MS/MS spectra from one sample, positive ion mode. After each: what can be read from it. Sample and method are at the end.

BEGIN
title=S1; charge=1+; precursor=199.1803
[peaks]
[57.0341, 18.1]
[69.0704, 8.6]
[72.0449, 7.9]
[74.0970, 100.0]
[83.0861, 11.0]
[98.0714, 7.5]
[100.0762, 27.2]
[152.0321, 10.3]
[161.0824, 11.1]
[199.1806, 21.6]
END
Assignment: Likely formula C11H22N2O ([M+H]+, ion C11H23N2O+). Likely class: Organic carbonic acids and derivatives. Confidence 0.97. tR 14.8 min.
Assigned peaks: 57.0341 C3H5O+; 69.0704 C5H9+; 72.0449 C3H6NO+; 74.0970 C4H12N+; 83.0861 C6H11+; 100.0762 C5H10NO+; 199.1806 precursor
Possible structures for C11H22N2O [M+H]+ (probability): 3-cyclohexyl-1,1-diethylurea, CCN(CC)C(=O)NC1CCCCC1: 0.30; not listed: 0.70

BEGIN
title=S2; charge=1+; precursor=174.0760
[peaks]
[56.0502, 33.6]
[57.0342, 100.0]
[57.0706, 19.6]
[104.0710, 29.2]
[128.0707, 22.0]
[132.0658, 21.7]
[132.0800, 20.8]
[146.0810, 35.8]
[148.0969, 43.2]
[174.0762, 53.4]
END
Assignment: Ion formula C7H12NO4+; adduct and structure open. Confidence 0.98. tR 14.8 min.
Assigned peaks: 56.0502 C3H6N+; 57.0342 C3H5O+; 57.0706 C4H9+; 104.0710 C4H10NO2+; 128.0707 C6H10NO2+; 132.0658 C5H10NO3+; 146.0810 C6H12NO3+; 174.0762 precursor
Possible structures for C7H11NO4 [M+H]+ (probability): 2-(2-oxobutanoylamino)propanoic acid, CCC(=O)C(=O)NC(C)C(=O)O: 0.19; not listed: 0.81

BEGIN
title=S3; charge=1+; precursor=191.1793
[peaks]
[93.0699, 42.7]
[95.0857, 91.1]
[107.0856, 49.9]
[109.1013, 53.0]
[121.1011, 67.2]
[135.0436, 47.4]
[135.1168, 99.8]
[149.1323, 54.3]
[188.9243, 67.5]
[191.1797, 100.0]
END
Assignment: Ion formula C14H23+; adduct and structure open. Confidence 0.99. tR 14.9 min.
Assigned peaks: 93.0699 C7H9+; 95.0857 C7H11+; 107.0856 C8H11+; 109.1013 C8H13+; 149.1323 C11H17+; 191.1797 precursor

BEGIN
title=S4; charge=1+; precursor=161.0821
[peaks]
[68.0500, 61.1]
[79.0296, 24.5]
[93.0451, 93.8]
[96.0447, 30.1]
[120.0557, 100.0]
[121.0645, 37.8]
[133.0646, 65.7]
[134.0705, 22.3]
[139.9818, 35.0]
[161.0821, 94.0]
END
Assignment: Ion formula C8H9N4+; adduct and structure open. Confidence 0.96. tR 14.9 min.
Assigned peaks: 68.0500 C4H6N+; 79.0296 C4H3N2+; 93.0451 C5H5N2+; 120.0557 C6H6N3+; 121.0645 C6H7N3+•; 161.0821 precursor

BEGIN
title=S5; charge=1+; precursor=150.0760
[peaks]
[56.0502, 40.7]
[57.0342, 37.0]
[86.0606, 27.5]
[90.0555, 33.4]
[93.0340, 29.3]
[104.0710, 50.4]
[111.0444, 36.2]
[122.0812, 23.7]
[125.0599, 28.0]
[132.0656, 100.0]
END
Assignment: Likely formula C5H11NO4 ([M+H]+, ion C5H12NO4+). Confidence 0.93. tR 14.9 min.
Assigned peaks: 56.0502 C3H6N+; 57.0342 C3H5O+; 86.0606 C4H8NO+; 90.0555 C3H8NO2+; 104.0710 C4H10NO2+; 122.0812 C4H12NO3+; 132.0656 C5H10NO3+

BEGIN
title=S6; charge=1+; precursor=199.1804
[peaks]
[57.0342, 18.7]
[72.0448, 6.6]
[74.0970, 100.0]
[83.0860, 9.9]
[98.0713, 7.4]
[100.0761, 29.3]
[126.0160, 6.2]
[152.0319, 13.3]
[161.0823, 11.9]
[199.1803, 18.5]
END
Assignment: Likely formula C11H22N2O ([M+H]+, ion C11H23N2O+). Likely class: Organic carbonic acids and derivatives. Confidence 0.97. tR 14.9 min.
Assigned peaks: 57.0342 C3H5O+; 72.0448 C3H6NO+; 74.0970 C4H12N+; 83.0860 C6H11+; 100.0761 C5H10NO+; 199.1803 precursor
Possible structures for C11H22N2O [M+H]+ (probability): 3-cyclohexyl-1,1-diethylurea, CCN(CC)C(=O)NC1CCCCC1: 0.30; not listed: 0.70

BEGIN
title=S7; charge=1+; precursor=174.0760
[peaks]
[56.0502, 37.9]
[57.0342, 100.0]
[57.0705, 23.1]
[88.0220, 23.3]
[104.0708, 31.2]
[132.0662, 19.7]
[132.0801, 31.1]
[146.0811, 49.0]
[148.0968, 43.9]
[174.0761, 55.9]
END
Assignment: Ion formula C7H12NO4+; adduct and structure open. Confidence 0.98. tR 14.9 min.
Assigned peaks: 56.0502 C3H6N+; 57.0342 C3H5O+; 57.0705 C4H9+; 104.0708 C4H10NO2+; 132.0662 C5H10NO3+; 146.0811 C6H12NO3+; 174.0761 precursor
Possible structures for C7H11NO4 [M+H]+ (probability): 2-(2-oxobutanoylamino)propanoic acid, CCC(=O)C(=O)NC(C)C(=O)O: 0.19; not listed: 0.81

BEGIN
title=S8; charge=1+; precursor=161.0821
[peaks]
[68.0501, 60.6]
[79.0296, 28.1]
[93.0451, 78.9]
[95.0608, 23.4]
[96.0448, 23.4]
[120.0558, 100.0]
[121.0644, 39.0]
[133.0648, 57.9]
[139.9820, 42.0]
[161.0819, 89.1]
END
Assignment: Ion formula C8H9N4+; adduct and structure open. Confidence 0.96. tR 15.0 min.
Assigned peaks: 68.0501 C4H6N+; 79.0296 C4H3N2+; 93.0451 C5H5N2+; 95.0608 C5H7N2+; 120.0558 C6H6N3+; 121.0644 C6H7N3+•; 161.0819 precursor

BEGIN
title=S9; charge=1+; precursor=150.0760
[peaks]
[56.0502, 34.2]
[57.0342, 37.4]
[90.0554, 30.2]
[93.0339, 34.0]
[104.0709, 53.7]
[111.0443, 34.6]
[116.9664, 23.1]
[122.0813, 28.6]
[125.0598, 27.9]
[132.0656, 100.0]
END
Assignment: Likely formula C5H11NO4 ([M+H]+, ion C5H12NO4+). Confidence 0.93. tR 15.0 min.
Assigned peaks: 56.0502 C3H6N+; 57.0342 C3H5O+; 90.0554 C3H8NO2+; 104.0709 C4H10NO2+; 122.0813 C4H12NO3+; 132.0656 C5H10NO3+

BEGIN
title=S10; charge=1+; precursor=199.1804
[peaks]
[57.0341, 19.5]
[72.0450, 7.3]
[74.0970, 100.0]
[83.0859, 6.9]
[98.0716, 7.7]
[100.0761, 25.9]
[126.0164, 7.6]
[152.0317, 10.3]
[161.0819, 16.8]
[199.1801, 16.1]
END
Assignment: Likely formula C11H22N2O ([M+H]+, ion C11H23N2O+). Likely class: Organic carbonic acids and derivatives. Confidence 0.96. tR 15.0 min.
Assigned peaks: 57.0341 C3H5O+; 72.0450 C3H6NO+; 74.0970 C4H12N+; 83.0859 C6H11+; 100.0761 C5H10NO+; 199.1801 precursor
Possible structures for C11H22N2O [M+H]+ (probability): 3-cyclohexyl-1,1-diethylurea, CCN(CC)C(=O)NC1CCCCC1: 0.29; not listed: 0.71

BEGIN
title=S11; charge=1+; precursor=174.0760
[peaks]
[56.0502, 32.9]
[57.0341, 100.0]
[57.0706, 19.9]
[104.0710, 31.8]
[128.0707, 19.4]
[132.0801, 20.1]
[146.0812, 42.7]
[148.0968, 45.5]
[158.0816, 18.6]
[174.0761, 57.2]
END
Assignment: Ion formula C7H12NO4+; adduct and structure open. Confidence 0.98. tR 15.0 min.
Assigned peaks: 56.0502 C3H6N+; 57.0341 C3H5O+; 57.0706 C4H9+; 104.0710 C4H10NO2+; 128.0707 C6H10NO2+; 146.0812 C6H12NO3+; 174.0761 precursor
Possible structures for C7H11NO4 [M+H]+ (probability): 2-(2-oxobutanoylamino)propanoic acid, CCC(=O)C(=O)NC(C)C(=O)O: 0.19; not listed: 0.81

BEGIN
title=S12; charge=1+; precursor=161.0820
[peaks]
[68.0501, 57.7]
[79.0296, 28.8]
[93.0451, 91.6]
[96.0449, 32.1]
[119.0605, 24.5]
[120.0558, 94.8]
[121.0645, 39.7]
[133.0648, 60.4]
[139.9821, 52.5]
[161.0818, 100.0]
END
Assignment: Ion formula C8H9N4+; adduct and structure open. Confidence 0.96. tR 15.1 min.
Assigned peaks: 68.0501 C4H6N+; 79.0296 C4H3N2+; 93.0451 C5H5N2+; 119.0605 C7H7N2+; 120.0558 C6H6N3+; 121.0645 C6H7N3+•; 161.0818 precursor

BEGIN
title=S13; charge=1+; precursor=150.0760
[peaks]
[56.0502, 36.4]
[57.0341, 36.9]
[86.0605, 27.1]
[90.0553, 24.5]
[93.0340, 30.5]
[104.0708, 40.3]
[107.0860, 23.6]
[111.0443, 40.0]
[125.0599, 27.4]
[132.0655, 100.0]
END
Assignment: Likely formula C5H11NO4 ([M+H]+, ion C5H12NO4+). Confidence 0.93. tR 15.1 min.
Assigned peaks: 56.0502 C3H6N+; 57.0341 C3H5O+; 86.0605 C4H8NO+; 90.0553 C3H8NO2+; 104.0708 C4H10NO2+; 132.0655 C5H10NO3+

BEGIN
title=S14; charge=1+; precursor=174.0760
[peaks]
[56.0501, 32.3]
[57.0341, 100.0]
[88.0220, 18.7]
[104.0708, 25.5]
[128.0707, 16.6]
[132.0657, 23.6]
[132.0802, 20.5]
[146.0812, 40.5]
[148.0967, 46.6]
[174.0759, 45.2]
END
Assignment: Ion formula C7H12NO4+; adduct and structure open. Confidence 0.98. tR 15.1 min.
Assigned peaks: 56.0501 C3H6N+; 57.0341 C3H5O+; 104.0708 C4H10NO2+; 128.0707 C6H10NO2+; 132.0657 C5H10NO3+; 146.0812 C6H12NO3+; 174.0759 precursor
Possible structures for C7H11NO4 [M+H]+ (probability): 2-(2-oxobutanoylamino)propanoic acid, CCC(=O)C(=O)NC(C)C(=O)O: 0.19; not listed: 0.81

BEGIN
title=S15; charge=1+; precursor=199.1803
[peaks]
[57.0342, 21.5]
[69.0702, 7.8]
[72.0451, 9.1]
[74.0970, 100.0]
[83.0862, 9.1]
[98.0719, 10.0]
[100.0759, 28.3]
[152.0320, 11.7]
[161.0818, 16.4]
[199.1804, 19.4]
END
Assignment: Likely formula C11H22N2O ([M+H]+, ion C11H23N2O+). Likely class: Organic carbonic acids and derivatives. Confidence 0.95. tR 15.1 min.
Assigned peaks: 57.0342 C3H5O+; 69.0702 C5H9+; 72.0451 C3H6NO+; 74.0970 C4H12N+; 83.0862 C6H11+; 100.0759 C5H10NO+; 199.1804 precursor
Possible structures for C11H22N2O [M+H]+ (probability): 3-cyclohexyl-1,1-diethylurea, CCN(CC)C(=O)NC1CCCCC1: 0.29; not listed: 0.71

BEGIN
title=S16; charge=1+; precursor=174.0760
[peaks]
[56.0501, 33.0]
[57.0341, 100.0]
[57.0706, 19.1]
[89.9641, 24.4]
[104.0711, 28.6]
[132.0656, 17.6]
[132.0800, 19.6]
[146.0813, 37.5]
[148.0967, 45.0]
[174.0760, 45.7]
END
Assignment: Ion formula C7H12NO4+; adduct and structure open. Confidence 0.98. tR 15.2 min.
Assigned peaks: 56.0501 C3H6N+; 57.0341 C3H5O+; 57.0706 C4H9+; 104.0711 C4H10NO2+; 132.0656 C5H10NO3+; 146.0813 C6H12NO3+; 174.0760 precursor
Possible structures for C7H11NO4 [M+H]+ (probability): 2-(2-oxobutanoylamino)propanoic acid, CCC(=O)C(=O)NC(C)C(=O)O: 0.19; not listed: 0.81

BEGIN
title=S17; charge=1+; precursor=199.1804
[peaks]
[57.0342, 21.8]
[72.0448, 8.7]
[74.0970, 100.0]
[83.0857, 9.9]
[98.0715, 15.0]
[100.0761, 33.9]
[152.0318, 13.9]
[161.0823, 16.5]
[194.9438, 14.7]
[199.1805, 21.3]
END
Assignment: Likely formula C11H22N2O ([M+H]+, ion C11H23N2O+). Likely class: Organic carbonic acids and derivatives. Confidence 0.95. tR 15.2 min.
Assigned peaks: 57.0342 C3H5O+; 72.0448 C3H6NO+; 74.0970 C4H12N+; 83.0857 C6H11+; 100.0761 C5H10NO+; 199.1805 precursor
Possible structures for C11H22N2O [M+H]+ (probability): 3-cyclohexyl-1,1-diethylurea, CCN(CC)C(=O)NC1CCCCC1: 0.29; not listed: 0.71

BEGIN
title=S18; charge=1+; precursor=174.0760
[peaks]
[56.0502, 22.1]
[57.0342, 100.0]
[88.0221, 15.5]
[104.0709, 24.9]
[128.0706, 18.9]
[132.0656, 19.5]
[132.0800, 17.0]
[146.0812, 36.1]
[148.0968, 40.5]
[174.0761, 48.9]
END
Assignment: Ion formula C7H12NO4+; adduct and structure open. Confidence 0.98. tR 15.3 min.
Assigned peaks: 56.0502 C3H6N+; 57.0342 C3H5O+; 104.0709 C4H10NO2+; 128.0706 C6H10NO2+; 132.0656 C5H10NO3+; 146.0812 C6H12NO3+; 174.0761 precursor
Possible structures for C7H11NO4 [M+H]+ (probability): 2-(2-oxobutanoylamino)propanoic acid, CCC(=O)C(=O)NC(C)C(=O)O: 0.19; not listed: 0.81

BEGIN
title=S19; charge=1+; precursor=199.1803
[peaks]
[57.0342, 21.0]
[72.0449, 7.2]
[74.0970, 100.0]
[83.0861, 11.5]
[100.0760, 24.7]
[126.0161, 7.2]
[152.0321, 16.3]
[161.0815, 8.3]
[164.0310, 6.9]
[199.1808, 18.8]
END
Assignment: Likely formula C11H22N2O ([M+H]+, ion C11H23N2O+). Likely class: Organic carbonic acids and derivatives. Confidence 0.96. tR 15.3 min.
Assigned peaks: 57.0342 C3H5O+; 72.0449 C3H6NO+; 74.0970 C4H12N+; 83.0861 C6H11+; 100.0760 C5H10NO+; 199.1808 precursor
Possible structures for C11H22N2O [M+H]+ (probability): 3-cyclohexyl-1,1-diethylurea, CCN(CC)C(=O)NC1CCCCC1: 0.29; not listed: 0.71

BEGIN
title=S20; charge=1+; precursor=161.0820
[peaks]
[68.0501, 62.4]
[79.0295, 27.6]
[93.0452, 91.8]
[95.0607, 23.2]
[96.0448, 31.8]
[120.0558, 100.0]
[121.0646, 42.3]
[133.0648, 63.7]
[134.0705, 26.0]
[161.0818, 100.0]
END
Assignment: Ion formula C8H9N4+; adduct and structure open. Confidence 0.96. tR 15.3 min.
Assigned peaks: 68.0501 C4H6N+; 79.0295 C4H3N2+; 93.0452 C5H5N2+; 95.0607 C5H7N2+; 120.0558 C6H6N3+; 161.0818 precursor

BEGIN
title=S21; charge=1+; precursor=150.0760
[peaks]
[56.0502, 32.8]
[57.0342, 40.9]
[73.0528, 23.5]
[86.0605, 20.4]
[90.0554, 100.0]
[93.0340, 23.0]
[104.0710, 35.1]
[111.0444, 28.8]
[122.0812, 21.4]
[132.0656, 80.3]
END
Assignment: Ion formula C5H12NO4+; adduct and structure open. Confidence 0.99. tR 15.4 min.
Assigned peaks: 56.0502 C3H6N+; 57.0342 C3H5O+; 86.0605 C4H8NO+; 90.0554 C3H8NO2+; 104.0710 C4H10NO2+; 122.0812 C4H12NO3+; 132.0656 C5H10NO3+

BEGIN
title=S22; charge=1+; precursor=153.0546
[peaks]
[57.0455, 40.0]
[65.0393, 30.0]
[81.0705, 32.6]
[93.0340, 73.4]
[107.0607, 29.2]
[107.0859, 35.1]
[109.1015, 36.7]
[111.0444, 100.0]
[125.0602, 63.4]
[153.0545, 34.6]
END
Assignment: Ion formula C8H9O3+; adduct and structure open. Confidence 1.00. tR 15.4 min.
Assigned peaks: 65.0393 C5H5+; 81.0705 C6H9+; 93.0340 C6H5O+; 111.0444 C6H7O2+; 125.0602 C7H9O2+; 153.0545 precursor

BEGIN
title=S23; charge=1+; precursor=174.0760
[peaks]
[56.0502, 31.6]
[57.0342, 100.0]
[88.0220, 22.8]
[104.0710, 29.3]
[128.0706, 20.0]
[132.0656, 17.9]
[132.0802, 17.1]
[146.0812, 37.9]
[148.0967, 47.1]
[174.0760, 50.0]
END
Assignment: Ion formula C7H12NO4+; adduct and structure open. Confidence 0.98. tR 15.4 min.
Assigned peaks: 56.0502 C3H6N+; 57.0342 C3H5O+; 104.0710 C4H10NO2+; 128.0706 C6H10NO2+; 132.0656 C5H10NO3+; 146.0812 C6H12NO3+; 174.0760 precursor
Possible structures for C7H11NO4 [M+H]+ (probability): 2-(2-oxobutanoylamino)propanoic acid, CCC(=O)C(=O)NC(C)C(=O)O: 0.19; not listed: 0.81

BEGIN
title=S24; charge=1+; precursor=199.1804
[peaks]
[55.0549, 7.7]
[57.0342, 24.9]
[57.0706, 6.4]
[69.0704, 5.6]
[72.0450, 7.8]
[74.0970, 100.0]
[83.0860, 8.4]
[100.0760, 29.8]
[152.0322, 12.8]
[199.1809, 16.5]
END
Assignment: Likely formula C11H22N2O ([M+H]+, ion C11H23N2O+). Likely class: Organic carbonic acids and derivatives. Confidence 0.98. tR 15.4 min.
Assigned peaks: 55.0549 C4H7+; 57.0342 C3H5O+; 57.0706 C4H9+; 69.0704 C5H9+; 72.0450 C3H6NO+; 74.0970 C4H12N+; 83.0860 C6H11+; 100.0760 C5H10NO+; 199.1809 precursor
Possible structures for C11H22N2O [M+H]+ (probability): 3-cyclohexyl-1,1-diethylurea, CCN(CC)C(=O)NC1CCCCC1: 0.30; not listed: 0.70

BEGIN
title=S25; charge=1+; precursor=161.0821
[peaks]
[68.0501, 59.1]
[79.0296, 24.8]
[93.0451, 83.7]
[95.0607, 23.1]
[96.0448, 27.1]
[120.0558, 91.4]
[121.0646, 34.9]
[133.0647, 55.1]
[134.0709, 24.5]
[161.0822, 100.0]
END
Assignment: Ion formula C8H9N4+; adduct and structure open. Confidence 0.96. tR 15.4 min.
Assigned peaks: 68.0501 C4H6N+; 79.0296 C4H3N2+; 93.0451 C5H5N2+; 95.0607 C5H7N2+; 120.0558 C6H6N3+; 161.0822 precursor

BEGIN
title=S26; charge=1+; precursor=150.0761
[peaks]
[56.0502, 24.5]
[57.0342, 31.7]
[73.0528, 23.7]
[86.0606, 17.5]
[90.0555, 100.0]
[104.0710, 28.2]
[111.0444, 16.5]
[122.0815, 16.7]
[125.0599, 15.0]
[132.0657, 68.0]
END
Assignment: Ion formula C5H12NO4+; adduct and structure open. Confidence 0.99. tR 15.5 min.
Assigned peaks: 56.0502 C3H6N+; 57.0342 C3H5O+; 86.0606 C4H8NO+; 90.0555 C3H8NO2+; 104.0710 C4H10NO2+; 122.0815 C4H12NO3+; 132.0657 C5H10NO3+

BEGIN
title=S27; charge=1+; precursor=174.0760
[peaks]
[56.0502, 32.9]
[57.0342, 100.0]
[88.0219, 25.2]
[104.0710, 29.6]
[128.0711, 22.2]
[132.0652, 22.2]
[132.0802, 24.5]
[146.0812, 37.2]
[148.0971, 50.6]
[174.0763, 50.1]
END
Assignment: Ion formula C7H12NO4+; adduct and structure open. Confidence 0.98. tR 15.5 min.
Assigned peaks: 56.0502 C3H6N+; 57.0342 C3H5O+; 104.0710 C4H10NO2+; 128.0711 C6H10NO2+; 132.0652 C5H10NO3+; 146.0812 C6H12NO3+; 174.0763 precursor
Possible structures for C7H11NO4 [M+H]+ (probability): 2-(2-oxobutanoylamino)propanoic acid, CCC(=O)C(=O)NC(C)C(=O)O: 0.19; not listed: 0.81

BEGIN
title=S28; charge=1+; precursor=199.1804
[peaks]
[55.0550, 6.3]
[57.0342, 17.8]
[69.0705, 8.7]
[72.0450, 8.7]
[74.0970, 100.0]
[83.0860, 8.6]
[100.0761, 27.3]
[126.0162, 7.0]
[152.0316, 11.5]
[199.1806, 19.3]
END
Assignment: Likely formula C11H22N2O ([M+H]+, ion C11H23N2O+). Likely class: Organic carbonic acids and derivatives. Confidence 0.98. tR 15.5 min.
Assigned peaks: 55.0550 C4H7+; 57.0342 C3H5O+; 69.0705 C5H9+; 72.0450 C3H6NO+; 74.0970 C4H12N+; 83.0860 C6H11+; 100.0761 C5H10NO+; 199.1806 precursor
Possible structures for C11H22N2O [M+H]+ (probability): 3-cyclohexyl-1,1-diethylurea, CCN(CC)C(=O)NC1CCCCC1: 0.30; not listed: 0.70

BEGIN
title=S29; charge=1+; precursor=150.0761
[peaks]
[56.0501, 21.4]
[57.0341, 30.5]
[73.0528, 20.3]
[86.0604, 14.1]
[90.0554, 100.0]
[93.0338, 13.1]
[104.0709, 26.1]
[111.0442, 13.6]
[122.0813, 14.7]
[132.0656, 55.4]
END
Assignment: Ion formula C5H12NO4+; adduct and structure open. Confidence 0.99. tR 15.5 min.
Assigned peaks: 56.0501 C3H6N+; 57.0341 C3H5O+; 86.0604 C4H8NO+; 90.0554 C3H8NO2+; 104.0709 C4H10NO2+; 122.0813 C4H12NO3+; 132.0656 C5H10NO3+

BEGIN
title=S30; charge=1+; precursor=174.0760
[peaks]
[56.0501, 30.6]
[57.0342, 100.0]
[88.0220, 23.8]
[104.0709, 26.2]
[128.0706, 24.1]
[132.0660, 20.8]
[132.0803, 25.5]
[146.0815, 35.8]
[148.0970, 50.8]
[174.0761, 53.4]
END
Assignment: Ion formula C7H12NO4+; adduct and structure open. Confidence 0.98. tR 15.6 min.
Assigned peaks: 56.0501 C3H6N+; 57.0342 C3H5O+; 104.0709 C4H10NO2+; 128.0706 C6H10NO2+; 132.0660 C5H10NO3+; 146.0815 C6H12NO3+; 174.0761 precursor
Possible structures for C7H11NO4 [M+H]+ (probability): 2-(2-oxobutanoylamino)propanoic acid, CCC(=O)C(=O)NC(C)C(=O)O: 0.19; not listed: 0.81

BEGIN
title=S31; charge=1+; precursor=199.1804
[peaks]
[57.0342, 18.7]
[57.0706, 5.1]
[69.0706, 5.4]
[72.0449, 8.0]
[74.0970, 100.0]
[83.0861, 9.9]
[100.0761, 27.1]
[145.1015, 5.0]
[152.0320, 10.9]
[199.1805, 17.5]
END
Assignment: Likely formula C11H22N2O ([M+H]+, ion C11H23N2O+). Likely class: Organic carbonic acids and derivatives. Confidence 0.98. tR 15.6 min.
Assigned peaks: 57.0342 C3H5O+; 57.0706 C4H9+; 69.0706 C5H9+; 72.0449 C3H6NO+; 74.0970 C4H12N+; 83.0861 C6H11+; 100.0761 C5H10NO+; 199.1805 precursor
Possible structures for C11H22N2O [M+H]+ (probability): 3-cyclohexyl-1,1-diethylurea, CCN(CC)C(=O)NC1CCCCC1: 0.30; not listed: 0.70

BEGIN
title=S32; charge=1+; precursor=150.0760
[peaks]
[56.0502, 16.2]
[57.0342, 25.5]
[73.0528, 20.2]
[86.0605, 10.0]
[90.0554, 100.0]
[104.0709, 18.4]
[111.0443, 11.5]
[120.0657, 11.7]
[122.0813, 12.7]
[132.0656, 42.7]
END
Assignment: Ion formula C5H12NO4+; adduct and structure open. Confidence 0.99. tR 15.7 min.
Assigned peaks: 56.0502 C3H6N+; 57.0342 C3H5O+; 86.0605 C4H8NO+; 90.0554 C3H8NO2+; 104.0709 C4H10NO2+; 120.0657 C4H10NO3+; 122.0813 C4H12NO3+; 132.0656 C5H10NO3+

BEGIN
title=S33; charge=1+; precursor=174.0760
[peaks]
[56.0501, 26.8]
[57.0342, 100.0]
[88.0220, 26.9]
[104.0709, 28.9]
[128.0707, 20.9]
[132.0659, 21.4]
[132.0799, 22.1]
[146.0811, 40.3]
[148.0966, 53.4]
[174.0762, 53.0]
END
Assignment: Ion formula C7H12NO4+; adduct and structure open. Confidence 0.98. tR 15.7 min.
Assigned peaks: 56.0501 C3H6N+; 57.0342 C3H5O+; 104.0709 C4H10NO2+; 128.0707 C6H10NO2+; 132.0659 C5H10NO3+; 146.0811 C6H12NO3+; 174.0762 precursor
Possible structures for C7H11NO4 [M+H]+ (probability): 2-(2-oxobutanoylamino)propanoic acid, CCC(=O)C(=O)NC(C)C(=O)O: 0.19; not listed: 0.81

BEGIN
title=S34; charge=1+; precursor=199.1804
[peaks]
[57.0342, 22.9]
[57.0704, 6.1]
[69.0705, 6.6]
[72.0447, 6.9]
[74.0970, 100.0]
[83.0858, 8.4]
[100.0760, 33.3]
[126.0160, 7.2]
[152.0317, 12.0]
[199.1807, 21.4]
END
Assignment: Likely formula C11H22N2O ([M+H]+, ion C11H23N2O+). Likely class: Organic carbonic acids and derivatives. Confidence 0.98. tR 15.7 min.
Assigned peaks: 57.0342 C3H5O+; 57.0704 C4H9+; 69.0705 C5H9+; 72.0447 C3H6NO+; 74.0970 C4H12N+; 83.0858 C6H11+; 100.0760 C5H10NO+; 199.1807 precursor
Possible structures for C11H22N2O [M+H]+ (probability): 3-cyclohexyl-1,1-diethylurea, CCN(CC)C(=O)NC1CCCCC1: 0.30; not listed: 0.70

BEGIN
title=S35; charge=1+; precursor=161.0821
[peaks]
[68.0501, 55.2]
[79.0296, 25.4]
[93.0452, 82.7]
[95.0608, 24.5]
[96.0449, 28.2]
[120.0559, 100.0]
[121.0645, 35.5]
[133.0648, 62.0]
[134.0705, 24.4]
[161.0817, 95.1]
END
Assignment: Ion formula C8H9N4+; adduct and structure open. Confidence 1.00. tR 15.7 min.
Assigned peaks: 68.0501 C4H6N+; 79.0296 C4H3N2+; 93.0452 C5H5N2+; 95.0608 C5H7N2+; 120.0559 C6H6N3+; 121.0645 C6H7N3+•; 161.0817 precursor

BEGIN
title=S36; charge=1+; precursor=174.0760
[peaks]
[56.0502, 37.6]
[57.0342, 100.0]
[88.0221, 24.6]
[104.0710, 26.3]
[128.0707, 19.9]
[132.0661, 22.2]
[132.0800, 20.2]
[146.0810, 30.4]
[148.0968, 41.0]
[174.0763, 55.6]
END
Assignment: Ion formula C7H12NO4+; adduct and structure open. Confidence 0.98. tR 15.8 min.
Assigned peaks: 56.0502 C3H6N+; 57.0342 C3H5O+; 104.0710 C4H10NO2+; 128.0707 C6H10NO2+; 132.0661 C5H10NO3+; 146.0810 C6H12NO3+; 174.0763 precursor
Possible structures for C7H11NO4 [M+H]+ (probability): 2-(2-oxobutanoylamino)propanoic acid, CCC(=O)C(=O)NC(C)C(=O)O: 0.19; not listed: 0.81

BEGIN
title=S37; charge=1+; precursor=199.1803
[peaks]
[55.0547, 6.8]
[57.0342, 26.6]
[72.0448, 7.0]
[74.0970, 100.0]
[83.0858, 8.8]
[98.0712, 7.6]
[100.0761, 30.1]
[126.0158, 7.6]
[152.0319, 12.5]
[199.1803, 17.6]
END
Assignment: Likely formula C11H22N2O ([M+H]+, ion C11H23N2O+). Likely class: Organic carbonic acids and derivatives. Confidence 0.97. tR 15.8 min.
Assigned peaks: 55.0547 C4H7+; 57.0342 C3H5O+; 72.0448 C3H6NO+; 74.0970 C4H12N+; 83.0858 C6H11+; 100.0761 C5H10NO+; 199.1803 precursor
Possible structures for C11H22N2O [M+H]+ (probability): 3-cyclohexyl-1,1-diethylurea, CCN(CC)C(=O)NC1CCCCC1: 0.30; not listed: 0.70

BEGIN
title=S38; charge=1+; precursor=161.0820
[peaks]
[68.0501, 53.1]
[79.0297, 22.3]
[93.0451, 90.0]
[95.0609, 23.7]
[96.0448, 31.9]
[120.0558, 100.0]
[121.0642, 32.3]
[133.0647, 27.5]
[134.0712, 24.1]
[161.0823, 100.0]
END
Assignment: Ion formula C8H9N4+; adduct and structure open. Confidence 1.00. tR 15.8 min.
Assigned peaks: 68.0501 C4H6N+; 79.0297 C4H3N2+; 93.0451 C5H5N2+; 95.0609 C5H7N2+; 120.0558 C6H6N3+; 121.0642 C6H7N3+•; 134.0712 C7H8N3+; 161.0823 precursor

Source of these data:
Source given for the study: environmental samples
Acquired on: Q Exactive HF
Preparation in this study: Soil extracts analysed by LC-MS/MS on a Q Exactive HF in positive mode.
Method: positive mode LC-MS/MS, Q Exactive HF
Material: forest soil
Setting: forest
Project: Tuebingen Forest Soil Meta-Metabolome
MassIVE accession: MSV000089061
